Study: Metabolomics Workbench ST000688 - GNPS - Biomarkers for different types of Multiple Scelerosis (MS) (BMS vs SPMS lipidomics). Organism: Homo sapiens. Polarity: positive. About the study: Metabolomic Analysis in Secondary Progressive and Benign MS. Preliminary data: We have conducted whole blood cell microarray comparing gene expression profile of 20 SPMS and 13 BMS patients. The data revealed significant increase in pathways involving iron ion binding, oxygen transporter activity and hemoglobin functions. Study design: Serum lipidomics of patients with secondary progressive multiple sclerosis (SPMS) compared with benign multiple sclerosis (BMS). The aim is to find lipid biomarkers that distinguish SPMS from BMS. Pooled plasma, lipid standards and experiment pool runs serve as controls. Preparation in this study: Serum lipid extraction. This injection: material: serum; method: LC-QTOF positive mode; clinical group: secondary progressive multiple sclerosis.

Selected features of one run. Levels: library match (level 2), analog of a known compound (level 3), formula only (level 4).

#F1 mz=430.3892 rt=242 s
430.3879 100 C25H52NO4+ precursor
413.3877 1
413.3600 2 C25H49O4+ (NH3 lost)
412.3788 1 C25H50NO3+ (H2O lost)
395.3463 1
311.2947 9 C20H39O2+
297.2787 21 C19H37O2+
174.1482 7 C9H20NO2+
156.1366 2
149.1288 1
88.1135 1
81.0727 1
71.0870 1
59.0606 1
Composition C25H52NO4+; not identified further.

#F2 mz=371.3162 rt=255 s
371.3142 59 C22H43O4+ precursor
357.2986 2
355.0718 2
354.3401 2
326.0035 2
259.1899 25 C14H27O4+
241.1790 28 C14H25O3+
147.0638 33
129.0538 100 C6H9O3+
111.0438 23 C6H7O2+
101.0594 17 C5H9O2+
83.0490 4 C5H7O+
71.0858 6 C5H11+
59.0620 2
57.0725 6
55.0553 3
Ion C22H43O4+, likely [M+H]+ of C22H42O4; structure open.
Structure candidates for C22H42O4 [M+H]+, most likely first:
Di(2-ethylhexyl) adipate, CCCCC(CC)COC(=O)CCCCC(=O)OCC(CC)CCCC (30%)
Dioctyl adipate, CCCCCCCCOC(=O)CCCCC(=O)OCCCCCCCC (12%)
bis(6-methylheptyl) hexanedioate, CC(C)CCCCCOC(=O)CCCCC(=O)OCCCCCC(C)C (4%)
not listed (54%)

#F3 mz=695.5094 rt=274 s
695.5084 100 C37H73N2NaO6P+ precursor
693.2679 1
636.4346 29 C34H64NNaO6P+ (C3H9N lost)
512.4420 23
472.4489 1
146.9805 1
Ion C37H73N2NaO6P+, likely [M+Na]+ of C37H73N2O6P; structure open.

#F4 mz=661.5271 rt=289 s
661.5273 100 C36H74N2O6P+ precursor
643.5167 1
184.0730 64 C5H15NO4P+
Lipid: SM 31:1;O2 (C36H73N2O6P, [M+H]+). Sum composition; the individual chains are not resolved.

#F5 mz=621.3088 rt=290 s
621.3104 100 C33H51O7P2+ precursor
565.2474 18 C29H43O7P2+ (C4H8 lost)
509.1852 29 C25H35O7P2+
453.1219 9 C21H27O7P2+
433.1532 3 C19H31O7P2+
397.0617 2 C17H19O7P2+
377.0907 1
335.1763 6
321.0276 1
297.1253 1
279.1141 6 C15H20O3P+
271.2051 4 C19H27O+
243.1736 1
241.1945 1
241.0632 1
223.0508 6 C11H12O3P+
215.1429 2 C15H19O+
213.1623 1
Ion C33H51O7P2+, likely [M+H]+ of C33H50O7P2; structure open.
Structure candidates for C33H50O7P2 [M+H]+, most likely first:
CC(C)(C)c1ccc(OP2OCC3(CO2)COP(=O)(Oc2ccc(C(C)(C)C)cc2C(C)(C)C)OC3)c(C(C)(C)C)c1 (30%)
CC(C)(C)c1ccc(OP2(=O)OCC3(CO2)COP(=O)(c2ccc(C(C)(C)C)cc2C(C)(C)C)OC3)c(C(C)(C)C)c1 (in silico) (4%)
not listed (66%)

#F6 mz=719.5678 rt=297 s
719.5679 100 C39H80N2O7P+ precursor
717.2465 1
701.5573 6 C39H78N2O6P+ (H2O lost)
465.3438 24 C23H50N2O5P+
447.3352 2
441.2968 4 C21H46O7P+
437.3129 1
301.1409 1
184.0725 47 C5H15NO4P+
Ion C39H80N2O7P+, likely [M+H]+ of C39H79N2O7P; structure open.

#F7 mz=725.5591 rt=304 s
725.5554 100 C41H78N2O6P+ precursor
707.5228 1
666.4846 8 C38H69NO6P+ (C3H9N lost)
666.4183 5
542.4874 5
542.4307 2 C31H61NO4P+
413.2649 1
335.1223 2
184.0725 29 C5H15NO4P+
146.9812 1
Lipid SM 36:4;O2 (C41H77N2O6P, [M+H]+); chains and positions are not fixed.

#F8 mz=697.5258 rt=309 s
697.5238 100 C37H75N2NaO6P+ precursor
695.2805 2
638.4512 64 C34H66NNaO6P+ (C3H9N lost)
514.4587 37
492.4758 1
474.4658 2
146.9811 2
Lipid SM 32:1;O2 (C37H75N2O6P, [M+Na]+); chains and positions are not fixed.

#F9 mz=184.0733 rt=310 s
184.0730 100 C5H15NO4P+ precursor
166.0639 7
149.0257 5
142.0826 2
124.9997 74 C2H6O4P+ (C3H9N lost)
124.0247 3
104.1064 5 C5H14NO+ (HPO3 lost)
101.0071 3
98.9837 24 H4O4P+ (C5H11N lost)
86.0971 52 C5H12N+ (H3PO4 lost)
82.9996 6
80.9803 2
80.9738 5 H2O3P+
71.0742 19
60.0822 11
58.0666 3
56.0560 3
56.0511 2
Composition C5H15NO4P+; not identified further.

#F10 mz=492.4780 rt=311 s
492.4769 100 C32H62NO2+ precursor
490.8760 2
475.2946 9
474.4678 7 C32H60NO+ (H2O lost)
462.4612 3
419.2411 4
363.1703 7
307.1075 4
282.2801 7 C18H36NO+
264.2691 43 C18H34N+
256.2607 3
254.2479 7 C16H32NO+
252.2699 2 C17H34N+
251.0440 3
236.2376 56 C16H30N+
228.2301 1
224.2372 6 C15H30N+
102.1285 4 C6H16N+
83.0892 2
Composition C32H62NO2+; not identified further. Likely class: Sphingolipids.

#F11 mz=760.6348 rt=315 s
760.6304 71 C42H87N3O6P+ precursor
702.5576 3
700.5337 4
697.5262 3
689.5584 3
198.0871 3
186.0766 3
185.0758 5
184.0724 100
86.0966 7 C5H12N+
Composition C42H87N3O6P+; not identified further.

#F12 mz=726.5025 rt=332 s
726.5035 100 C38H74NNaO8P+ precursor
667.4290 16 C35H65NaO8P+ (C3H9N lost)
652.4639 1 C35H68NNaO6P+ (C3H6O2 lost)
543.4381 13
528.4750 3
521.4560 5
184.0723 1
146.9814 3 C2H5NaO4P+
Lipid PC 30:1 (C38H74NO8P, [M+Na]+); chains and positions are not fixed.

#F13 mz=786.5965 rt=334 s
786.5978 100 C44H85NO8P+ precursor
776.5213 2
728.5817 3
728.5162 3
727.4918 3
726.5009 2
717.4336 1
715.5655 1
712.5509 1
711.5381 1
645.4902 4
603.5019 2
601.5128 3
597.4896 1
593.4587 2
508.3370 1
465.2369 1
311.3134 1
310.3098 1
186.0787 1
184.0729 27 C5H15NO4P+
86.0957 1
[M+H]+ of PC 36:2, C44H84NO8P (rule-based lipid annotation). Only the total of carbons and double bonds is known.

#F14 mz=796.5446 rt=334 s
796.5444 100 C42H80NNaO9P+ precursor
793.9901 1
737.4695 12 C39H71NaO9P+ (C3H9N lost)
736.4570 1
711.5433 4
652.4690 1
613.4788 13
591.4998 1
528.4732 1
524.3074 1
465.2383 1 C23H39NaO6P+
146.9813 1 C2H5NaO4P+
Lipid PC 34:2;O (C42H80NO9P, [M+Na]+); chains and positions are not fixed.

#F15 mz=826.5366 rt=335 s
826.5355 100 C46H78NNaO8P+ precursor
823.8722 1
808.5826 1
767.4597 15 C43H69NaO8P+ (C3H9N lost)
643.4682 16
621.4867 1
184.0731 1
146.9810 1
Ion C46H78NNaO8P+, likely [M+Na]+ of C46H78NO8P; structure open. Likely class: Glycerophospholipids.

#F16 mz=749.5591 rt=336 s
749.5565 100 C41H79N2NaO6P+ precursor
747.1545 1
690.4830 28 C38H70NNaO6P+ (C3H9N lost)
566.4902 20
184.0726 1
Ion C41H79N2NaO6P+, likely [M+Na]+ of C41H79N2O6P; structure open. Likely class: Sphingolipids.

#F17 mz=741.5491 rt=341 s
741.5526 100 C39H79N2NaO7P+ precursor
731.5397 1
730.5384 3
693.4492 1
682.4771 32 C36H70NNaO7P+ (C3H9N lost)
558.4851 19
502.3249 1
184.0727 1
Ion C39H79N2NaO7P+, likely [M+Na]+ of C39H79N2O7P; structure open.

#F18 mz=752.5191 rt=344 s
752.5190 100 C40H76NNaO8P+ precursor
750.0972 1
693.4450 22 C37H67NaO8P+ (C3H9N lost)
569.4532 18
547.4702 5
465.2367 1
146.9809 3 C2H5NaO4P+
Ion C40H76NNaO8P+, likely [M+Na]+ of C40H76NO8P; structure open.

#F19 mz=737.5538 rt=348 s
737.5560 100 C40H79N2NaO6P+ precursor
678.4824 24 C37H70NNaO6P+ (C3H9N lost)
554.4901 17
184.0728 1
Ion C40H79N2NaO6P+, likely [M+Na]+ of C40H79N2O6P; structure open.

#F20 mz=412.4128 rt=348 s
412.4139 100 C26H54NO2+ precursor
395.3863 2 C26H51O2+ (NH3 lost)
230.2471 10 C14H32NO+
227.2001 22 C14H27O2+
212.2365 29 C14H30N+
156.1372 1
100.1134 1
57.0711 1
Ion C26H54NO2+, likely [M+H]+ of C26H53NO2; structure open.
Structure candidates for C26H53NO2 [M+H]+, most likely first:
CCCCCCCCCCCCNCCOC(=O)CCCCCCCCCCC (in silico) (14%)
not listed (86%)

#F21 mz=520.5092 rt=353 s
520.5095 100 C34H66NO2+ precursor
502.4975 8 C34H64NO+ (H2O lost)
490.5009 2
282.2792 14 C18H36NO+
280.2664 2
264.2685 96 C18H34N+
252.2681 9 C17H34N+
Composition C34H66NO2+; not identified further. Likely class: Sphingolipids.

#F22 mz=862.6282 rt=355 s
862.6240 78 C46H88NO13+ precursor
844.6125 91
700.5772 3
682.5594 6 C40H76NO7+
538.5171 11 C34H68NO3+
520.5066 100 C34H66NO2+
504.5165 3
502.4956 13 C34H64NO+
490.4949 3 C33H64NO+
282.2789 4 C18H36NO+
264.2679 30 C18H34N+
252.2662 3
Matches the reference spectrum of Hex2Cer 18:1;O2/16:0: C46H87NO13, ion [M+H]+.

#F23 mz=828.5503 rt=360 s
828.5494 100 C46H80NNaO8P+ precursor
825.8823 1
769.4758 18 C43H71NaO8P+ (C3H9N lost)
645.4832 19
623.4993 2
184.0742 1
146.9804 1
Ion C46H80NNaO8P+, likely [M+Na]+ of C46H80NO8P; structure open. Likely class: Glycerophospholipids.

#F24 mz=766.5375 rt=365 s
766.5361 100 C41H78NNaO8P+ precursor
728.5116 1
707.4600 14 C38H69NaO8P+ (C3H9N lost)
625.5063 2
583.4669 12
561.4849 3
184.0723 2
146.9809 2 C2H5NaO4P+
Ion C41H78NNaO8P+, likely [M+Na]+ of C41H78NO8P; structure open.

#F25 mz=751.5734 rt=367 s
751.5723 100 C41H81N2NaO6P+ precursor
749.1541 1
692.4988 32 C38H72NNaO6P+ (C3H9N lost)
568.5062 22
Lipid SM 36:2;O2 (C41H81N2O6P, [M+Na]+); chains and positions are not fixed.
